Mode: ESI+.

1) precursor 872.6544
184.0731 <999>
185.0770 <55>
815.6013 <44>
817.6068 <53> "C49H86O7P+ loss of C3H5N"
872.6498 <88> "C52H91NO7P+ precursor"
Assignment: Level 3: PC O-44:8 | C52H90NO7P | [M+H]+. RT 537 s.

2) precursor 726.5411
95.0840 <64>
121.1011 <54> "C9H13+"
135.1148 <45>
184.0723 <141>
263.2362 <50> "C18H31O+"
265.2517 <46> "C18H33O+"
292.2979 <42> "C20H38N+"
294.3111 <43>
306.2814 <42>
307.2966 <94>
337.2715 <999> "C21H37O3+"
338.2774 <122>
339.2874 <960> "C21H39O3+"
340.2916 <92>
361.2726 <191> "C23H37O3+"
362.2751 <110>
364.2605 <85>
390.2752 <142> "C20H41NO4P+"
391.2761 <51>
392.2909 <215> "C20H43NO4P+"
583.5013 <48>
585.5242 <203> "C39H69O3+"
586.5215 <71>
587.5345 <144>
589.5581 <71>
724.5175 <42>
Assignment: Composition C41H77NO7P+; not identified further. Class: Glycerophospholipids. RT 545 s.

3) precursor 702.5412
184.0726 <999>
185.0767 <65>
266.2842 <57> "C18H36N+"
279.2675 <101> "C19H35O+"
337.2719 <253> "C21H37O3+"
338.2792 <75> "C17H41NO3P+"
339.2881 <774> "C21H39O3+"
340.2929 <198>
364.2591 <197> "C18H39NO4P+"
Assignment: Composition C39H77NO7P+; not identified further. Class: Glycerophospholipids. RT 554 s.

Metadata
Organism: Homo sapiens
Instrument: maXis
Study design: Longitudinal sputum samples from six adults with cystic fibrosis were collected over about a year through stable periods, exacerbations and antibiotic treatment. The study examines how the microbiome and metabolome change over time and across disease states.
Clinical group: cystic fibrosis
Extract: ethyl acetate and methanol
Method: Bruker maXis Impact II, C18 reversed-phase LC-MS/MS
Material: sputum
Dataset: Longitudinal CF Sputum Samples
Keywords: Cystic Fibrosis
